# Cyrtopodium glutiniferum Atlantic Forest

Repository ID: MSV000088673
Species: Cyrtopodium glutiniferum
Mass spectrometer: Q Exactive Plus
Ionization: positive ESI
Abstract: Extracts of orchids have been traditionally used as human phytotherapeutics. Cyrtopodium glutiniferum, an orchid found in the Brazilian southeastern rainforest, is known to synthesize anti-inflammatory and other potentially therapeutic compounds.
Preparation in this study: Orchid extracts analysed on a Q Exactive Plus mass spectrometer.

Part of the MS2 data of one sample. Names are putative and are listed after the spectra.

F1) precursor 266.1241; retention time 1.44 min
strong (over 33%) at m/z 248.1138 [C10H18NO6+ (loss of H2O)]; 121.0654 [C8H9O+]; 137.0602 [C8H9O2+]; 98.0607 [C5H8NO+].
medium (8 to 33%) at m/z 130.0869 [C6H12NO2+]; 87.0448 [C4H7O2+]; 116.0712 [C5H10NO2+]; 230.1030 [C10H16NO5+ (loss of 2 H2O)]; 249.1174; 250.1080; 138.0919 [C8H12NO+]; 84.0452 [C4H6NO+]; 86.0609 [C4H8NO+]; 130.0504 [C5H8NO3+]; 182.0816 [C9H12NO3+ (loss of CH8O4)]; 97.0294 [C5H5O2+]; 70.0660 [C4H8N+]; 248.0924; 206.0814.
weak (up to 8%) at m/z 85.0291 [C4H5O2+]; 128.0711 [C6H10NO2+]; 138.0637; 104.0715 [C4H10NO2+]; 221.1292; 107.0497 [C7H7O+]; 127.0393 [C6H7O3+]; 212.0921 [C10H14NO4+ (loss of 3 H2O)]; 160.0967 [C7H14NO3+]; 194.0815 [C10H12NO3+ (loss of H8O4)]; 104.1075 [C5H14NO+]; 148.0757 [C9H10NO+]; 249.0900; 69.0342 [C4H5O+]; 231.1057; 96.0449; 144.0662.
F2) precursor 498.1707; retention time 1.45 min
strong (over 33%) at m/z 498.1706 [C19H29N3NaO11+ (precursor)]; 369.1277.
medium (8 to 33%) at m/z 298.0905; 323.1222 [C13H20N2NaO6+].
weak (up to 8%) at m/z 370.1312; 351.1170 [C13H21NO10+•]; 226.0690; 70.0660 [C4H8N+]; 299.0930; 324.1260; 452.1646; 169.1339 [C9H17N2O+]; 286.1770 [C13H24N3O4+]; 208.0590 [C8H11NNaO4+]; 84.0815.
F3) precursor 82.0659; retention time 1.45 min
strong (over 33%) at m/z 82.0659 [C5H8N+ (precursor)].
medium (8 to 33%) at m/z 67.0425; 55.0552 [C4H7+ (loss of HCN)].
weak (up to 8%) at m/z 80.0503; 65.0395 [C5H5+ (loss of NH3)]; 56.0504 [C3H6N+ (loss of C2H2)]; 68.0458; 54.0428.
F4) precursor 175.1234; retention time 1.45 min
strong (over 33%) at m/z 175.1236 [C11H15N2+ (precursor)]; 148.1125 [C10H14N+ (loss of HCN)].
medium (8 to 33%) at m/z 158.0967 [C11H12N+ (loss of NH3)]; 94.0659 [C6H8N+ (loss of C5H7N)]; 72.0453.
weak (up to 8%) at m/z 84.0816 [C5H10N+ (loss of C6H5N)]; 149.1161; 130.0869; 70.0660 [C4H8N+]; 80.0503 [C5H6N+ (loss of C6H9N)]; 120.0813 [C8H10N+ (loss of C3H5N)]; 143.0736; 81.0343; 132.0814 [C9H10N+ (loss of C2H5N)]; 148.0764; 158.0819; 116.0712; 130.0657 [C9H8N+ (loss of C2H7N)]; 159.1011; 130.1231; 134.0971 [C9H12N+ (loss of C2H3N)]; 160.0997; 146.0969 [C10H12N+ (loss of CH3N)]; 106.0657 [C7H8N+ (loss of C4H7N)]; 98.9851; 147.0921; 133.0893; 82.0659; 108.0817; 74.0609; 60.0566; 112.0764; 118.0659; 87.0448; 108.0451; 86.0609.
F5) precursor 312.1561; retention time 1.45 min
strong (over 33%) at m/z 70.0660 [C4H8N+]; 213.1240 [C10H17N2O3+ (loss of C4H5NO2)].
medium (8 to 33%) at m/z 197.0927 [C9H13N2O3+]; 116.0712 [C5H10NO2+].
weak (up to 8%) at m/z 214.1275; 71.0693; 151.0394 [C8H7O3+]; 312.1525; 134.0971; 87.0448; 110.0720; 100.0401; 198.0961.
F6) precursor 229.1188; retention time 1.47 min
strong (over 33%) at m/z 116.0712 [C5H10NO2+]; 86.0972 [C5H12N+]; 70.0660 [C4H8N+]; 212.0925 [C10H14NO4+ (loss of NH3)].
medium (8 to 33%) at m/z 184.0976 [C9H14NO3+ (loss of CH3NO)]; 98.0608 [C5H8NO+]; 166.0867 [C9H12NO2+ (loss of CH5NO2)]; 138.0918 [C8H12NO+ (loss of C2H5NO3)]; 142.0867 [C7H12NO2+ (loss of C3H5NO2)]; 86.0608 [C4H8NO+]; 69.0708 [C5H9+]; 194.0820 [C10H12NO3+ (loss of H2O + NH3)]; 81.0343 [C5H5O+]; 141.1027 [C7H13N2O+ (loss of C3H4O3)]; 127.0395 [C6H7O3+]; 110.0243 [C5H4NO2+]; 100.0763 [C5H10NO+]; 117.0746; 97.0289 [C5H5O2+].
weak (up to 8%) at m/z 212.1272; 72.0816 [C4H10N+]; 182.0821 [C9H12NO3+ (loss of CH5NO)]; 124.0765 [C7H10NO+]; 152.0708 [C8H10NO2+ (loss of C2H7NO2)]; 87.1006; 114.0554 [C5H8NO2+]; 113.1081 [C6H13N2+]; 109.0291 [C6H5O2+]; 229.1187 [C10H17N2O4+ (precursor)]; 84.0817 [C5H10N+]; 69.0342 [C4H5O+]; 85.0291 [C4H5O2+]; 99.0445 [C5H7O2+]; 137.0602 [C8H9O2+ (loss of C2H8N2O2)]; 107.0497; 170.0816.
F7) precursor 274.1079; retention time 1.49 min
strong (over 33%) at m/z 107.0498 [C7H7O+]; 150.0555 [C8H8NO2+].
medium (8 to 33%) at m/z 274.1069 [C15H16NO4+ (precursor)]; 168.0661 [C8H10NO3+]; 256.0980 [C15H14NO3+ (loss of H2O)]; 108.0532; 139.1233; 257.0979.
weak (up to 8%) at m/z 111.0448 [C6H7O2+]; 259.0850; 151.0598; 245.0924; 158.0612 [C10H8NO+]; 70.0660 [C4H8N+]; 133.0656 [C9H9O+]; 164.0716 [C9H10NO2+]; 84.0817 [C5H10N+]; 130.0508; 86.0973; 169.0697; 113.0718; 105.0707; 93.0343.
F8) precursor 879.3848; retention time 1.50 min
strong (over 33%) at m/z 138.0554 [C7H8NO2+]; 879.3854 [C36H59N6O19+ (precursor)]; 128.0712 [C6H10NO2+]; 191.1032 [C7H15N2O4+].
medium (8 to 33%) at m/z 144.1024 [C7H14NO2+]; 676.3051 [C27H50NO18+]; 126.0555 [C6H8NO2+]; 168.0660 [C8H10NO3+]; 320.1461 [C12H22N3O7+]; 144.0661 [C6H10NO3+]; 173.0926 [C7H13N2O3+]; 186.0768 [C8H12NO4+]; 84.0451 [C4H6NO+]; 329.1719 [C15H25N2O6+]; 677.3087; 72.0816 [C4H10N+]; 204.0871 [C8H14NO5+].
weak (up to 8%) at m/z 96.0451 [C5H6NO+]; 560.2474 [C24H38N3O12+]; 98.0608 [C5H8NO+]; 139.0591; 257.1140 [C11H17N2O5+]; 174.0770 [C7H12NO4+]; 82.0659 [C5H8N+]; 302.1353; 357.1673; 192.1067; 109.0289; 130.0507; 129.0749; 491.2338; 524.2260; 127.0396; 193.0980; 84.0815; 145.1062.
F9) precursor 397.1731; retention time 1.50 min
strong (over 33%) at m/z 397.1751 [C17H25N4O7+ (precursor)]; 70.0660 [C4H8N+]; 175.1196 [C6H15N4O2+].
medium (8 to 33%) at m/z 107.0498 [C7H7O+]; 60.0566; 116.0713 [C5H10NO2+]; 112.0877 [C5H10N3+].
weak (up to 8%) at m/z 130.0865 [C6H12NO2+]; 110.0968 [C7H12N+]; 158.0927 [C6H12N3O2+]; 272.1495 [C11H20N4O4+•]; 187.0392 [C11H7O3+]; 130.0978 [C5H12N3O+]; 204.0658 [C11H10NO3+]; 115.0869 [C5H11N2O+]; 72.0813 [C4H10N+]; 292.1392; 137.0599 [C8H9O2+]; 95.0610 [C5H7N2+]; 380.1754; 161.0601 [C10H9O2+]; 133.0643; 127.0395 [C6H7O3+]; 71.0497 [C4H7O+]; 123.0444; 84.0814; 86.0605; 337.1496; 177.0552; 379.1524; 120.0808; 109.0287; 274.1290; 218.0811; 108.0524; 86.0966.
F10) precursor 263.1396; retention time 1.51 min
strong (over 33%) at m/z 263.1400 [C14H19N2O3+ (precursor)]; 157.0977 [C7H13N2O2+]; 107.0499 [C7H7O+].
medium (8 to 33%) at m/z 86.0973 [C5H12N+]; 158.1010.
weak (up to 8%) at m/z 108.0533; 70.0659; 85.0292; 246.1711; 245.1288; 247.1085; 175.0875; 246.0768.
F11) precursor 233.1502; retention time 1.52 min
strong (over 33%) at m/z 74.0609 [C3H8NO+].
medium (8 to 33%) at m/z 132.1025 [C6H14NO2+]; 86.0972 [C5H12N+]; 233.1502 [C10H21N2O4+ (precursor)]; 187.1447 [C9H19N2O2+ (loss of CH2O2)].
weak (up to 8%) at m/z 56.0504 [C3H6N+]; 75.0642; 215.1395 [C10H19N2O3+ (loss of H2O)]; 84.0452; 58.0661; 169.1339.
F12) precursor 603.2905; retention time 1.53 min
strong (over 33%) at m/z 110.0719 [C5H8N3+]; 497.2484 [C20H33N8O7+].
medium (8 to 33%) at m/z 603.2863 [C27H39N8O8+ (precursor)]; 498.2509; 107.0498 [C7H7O+]; 269.1617.
weak (up to 8%) at m/z 72.0816 [C4H10N+]; 480.2221 [C20H30N7O7+]; 156.0772 [C6H10N3O2+]; 235.0830; 111.0752; 348.1397; 87.0561 [C3H7N2O+]; 184.0725 [C7H10N3O3+]; 251.1513 [C12H19N4O2+]; 217.0723; 234.0995; 223.1558; 349.1201 [C20H17N2O4+]; 332.0991; 190.0622; 138.0666; 207.0884; 252.1098; 304.1037; 262.0928; 366.1489; 86.0973; 270.1650; 218.0562; 279.1456; 212.0682; 321.1315; 129.1029; 84.0815; 189.0778.
F13) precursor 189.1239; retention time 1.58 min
strong (over 33%) at m/z 86.0972 [C5H12N+]; 132.1025 [C6H14NO2+ (loss of C2H3NO)].
medium (8 to 33%) at m/z 143.1184 [C7H15N2O+ (loss of CH2O2)]; 149.0238.
weak (up to 8%) at m/z 87.1005; 133.1060; 116.0713 [C5H10NO2+ (loss of C3H7NO)]; 84.0817; 144.1225; 162.0763; 81.0343; 70.0660; 171.0671; 189.1239 [C8H17N2O3+ (precursor)]; 107.0499; 126.0557; 172.0980; 162.0918.
F14) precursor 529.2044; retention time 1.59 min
strong (over 33%) at m/z 229.0978 [C13H13N2O2+]; 511.1937 [C23H31N2O11+ (loss of H2O)]; 349.1407 [C17H21N2O6+]; 85.0292 [C4H5O2+].
medium (8 to 33%) at m/z 156.0812 [C11H10N+]; 188.0708 [C11H10NO2+]; 146.0604 [C9H8NO+]; 144.0813 [C10H10N+]; 130.0656 [C9H8N+]; 86.0972 [C5H12N+]; 529.2047 [C23H33N2O12+ (precursor)]; 512.1971; 332.1124 [C14H20O9+•]; 168.0810 [C12H10N+]; 127.0395 [C6H7O3+]; 70.0658 [C4H8N+]; 230.1011; 276.1246 [C15H18NO4+]; 69.0344 [C4H5O+]; 72.0816 [C4H10N+]; 350.1422; 183.0923 [C12H11N2+]; 258.1139 [C15H16NO3+]; 97.0290 [C5H5O2+].
weak (up to 8%) at m/z 132.0811 [C9H10N+]; 84.0813 [C5H10N+]; 202.0869 [C12H12NO2+]; 103.0394 [C4H7O3+]; 143.1182 [C7H15N2O+]; 189.0746; 203.1386; 331.1303; 73.0292; 182.0607; 367.1521; 129.1028.
F15) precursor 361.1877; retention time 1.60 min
strong (over 33%) at m/z 110.0720 [C5H8N3+]; 107.0498 [C7H7O+]; 255.1461 [C11H19N4O3+]; 361.1872 [C18H25N4O4+ (precursor)].
medium (8 to 33%) at m/z 85.0293 [C4H5O2+]; 98.0972 [C6H12N+]; 91.0550 [C7H7+]; 209.1406 [C10H17N4O+]; 317.1178; 145.0499 [C6H9O4+].
weak (up to 8%) at m/z 256.1487; 344.1707; 121.0651 [C8H9O+]; 137.0598 [C8H9O2+]; 86.0971 [C5H12N+]; 154.1233 [C9H16NO+]; 156.0772 [C6H10N3O2+]; 127.0398 [C6H7O3+]; 70.0658 [C4H8N+]; 97.0289 [C5H5O2+]; 296.1504; 163.0601; 111.0754; 237.1348; 187.0762; 316.1754; 175.1194; 184.1340; 72.0814; 81.0342; 138.0670; 123.0446; 255.1202; 172.1335; 159.0800; 258.1140.
F16) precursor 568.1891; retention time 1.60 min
strong (over 33%) at m/z 85.0292 [C4H5O2+]; 127.0396 [C6H7O3+]; 165.0550 [C9H9O3+]; 97.0292 [C5H5O2+]; 105.0189 [C3H5O4+]; 189.0396 [C7H9O6+].
medium (8 to 33%) at m/z 109.0290 [C6H5O2+]; 159.0293 [C6H7O5+]; 69.0345 [C4H5O+]; 145.0504 [C6H9O4+]; 167.0704 [C9H11O3+]; 87.0084 [C3H3O3+]; 207.0658 [C11H11O4+]; 81.0341 [C5H5O+]; 231.0499; 147.0445 [C9H7O2+]; 99.0448 [C5H7O2+]; 249.0771 [C13H13O5+]; 123.0446 [C7H7O2+].
weak (up to 8%) at m/z 86.0971; 137.0600 [C8H9O2+]; 183.0662 [C9H11O4+]; 61.0292 [C2H5O2+]; 103.0394 [C4H7O3+]; 141.0548 [C7H9O3+]; 389.1067; 203.1398; 73.0291 [C3H5O2+]; 166.0583; 70.0658; 335.0748; 353.0883; 213.0404; 71.0499; 129.0193; 110.0721.
F17) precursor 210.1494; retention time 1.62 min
strong (over 33%) at m/z 210.1496 [C12H20NO2+ (precursor)]; 107.0499 [C7H7O+].
weak (up to 8%) at m/z 60.0817 [C3H10N+]; 167.0711; 108.0533; 121.0654 [C8H9O+ (loss of C4H11NO)]; 149.0605; 137.0602; 181.0864.
F18) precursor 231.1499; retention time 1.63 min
strong (over 33%) at m/z 86.0972 [C5H12N+]; 213.1393 [C14H17N2+ (loss of H2O)]; 231.1500 [C14H19N2O+ (precursor)].
medium (8 to 33%) at m/z 85.0292; 214.1427.
weak (up to 8%) at m/z 87.1006; 69.0708 [C5H9+]; 70.0660 [C4H8N+]; 86.0608 [C4H8NO+]; 173.0817; 170.0970 [C12H12N+ (loss of C2H7NO)]; 158.0969; 144.0813; 60.0817; 97.0656; 118.0869.

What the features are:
F1 (266.1241): Likely formula C10H19NO7 ([M+H]+, ion C10H20NO7+). Estimated probability 1.00.
Candidates for C10H19NO7 [M+H]+, with the chance of each: 1-[(3-carboxypropyl)amino]-1-deoxy-fructofuranose, O=C(O)CCCNCC1(O)OC(CO)C(O)C1O (0.10) | none of these (0.90)
F2 (498.1707): [M+Na]+ of C19H29N3O11: (anNAM)-Ae, CC(=O)NC1C2OCC(O2)C(O)C1OC(C)C(=O)NC(C)C(=O)NC(CCC(=O)O)C(=O)O, or an isomer much like it. Likely class: Carboxylic acids and derivatives.
Candidates for C19H29N3O11 [M+Na]+, with the chance of each: (anNAM)-Ae, CC(=O)NC1C2OCC(O2)C(O)C1OC(C)C(=O)NC(C)C(=O)NC(CCC(=O)O)C(=O)O (0.43) | none of these (0.57)
F3 (82.0659): Composition C5H8N+; not identified further. Estimated probability 0.92.
Candidates for C5H7N [M+H]+, with the chance of each: 2-Methyl-1H-pyrrole, Cc1ccc[nH]1 (0.14) | 1-Methylpyrrole, Cn1cccc1 (0.06) | none of these (0.80)
F4 (175.1234): Composition C11H15N2+; not identified further. May be an in-source fragment.
F5 (312.1561): Likely formula C14H21N3O5 ([M+H]+, ion C14H22N3O5+). Likely class: Polypeptides. Estimated probability 0.98.
Candidates for C14H21N3O5 [M+H]+, with the chance of each: CC(=O)NCC(=O)N1CCCC1C(=O)N1CCCC1C(=O)O (in silico) (0.20) | none of these (0.80)
F6 (229.1188): Composition C10H17N2O4+; not identified further. Likely class: Carboxylic acids and derivatives.
F7 (274.1079): Likely formula C15H15NO4 ([M+H]+, ion C15H16NO4+). Estimated probability 0.96.
F8 (879.3848): Likely formula C36H58N6O19 ([M+H]+, ion C36H59N6O19+). Likely class: Carboxylic acids and derivatives.
Candidates for C36H58N6O19 [M+H]+, with the chance of each: CC(=O)NC1C(OC2C3COC(O3)C(NC(C)=O)C2OC(C)C(=O)NC(C(=O)NC(CCC(=O)NC(CCCC(N)C(=O)O)C(=O)O)C(=O)O)C(C)C)OC(CO)C(O)C1O (in silico) (0.17) | none of these (0.83)
F9 (397.1731): Likely formula C17H24N4O7 ([M+H]+, ion C17H25N4O7+). Likely class: Carboxylic acids and derivatives. Estimated probability 0.96.
Candidates for C17H24N4O7 [M+H]+, with the chance of each: N=C(N)NCCCC(NC(=O)C(O)(CC(=O)O)Cc1ccc(O)cc1)C(=O)O (in silico) (0.18) | none of these (0.82)
F10 (263.1396): Composition C14H19N2O3+; not identified further.
F11 (233.1502): Composition C10H21N2O4+; not identified further. Likely class: Carboxylic acids and derivatives. Estimated probability 1.00.
F12 (603.2905): Likely formula C27H38N8O8 ([M+H]+, ion C27H39N8O8+). Likely class: Polypeptides.
F13 (189.1239): Composition C8H17N2O3+; not identified further. Likely class: Carboxylic acids and derivatives. Estimated probability 1.00.
F14 (529.2044): Likely formula C23H32N2O12 ([M+H]+, ion C23H33N2O12+).
F15 (361.1877): Likely formula C18H24N4O4 ([M+H]+, ion C18H25N4O4+). Likely class: Carboxylic acids and derivatives. Estimated probability 0.94.
F16 (568.1891): Likely formula C22H30O16 ([M+NH4]+, ion C22H34NO16+). Likely class: Organooxygen compounds. Estimated probability 0.99.
F17 (210.1494): Composition C12H20NO2+; not identified further.
F18 (231.1499): Likely formula C14H18N2O ([M+H]+, ion C14H19N2O+). Likely class: Indoles and derivatives. Estimated probability 0.94.
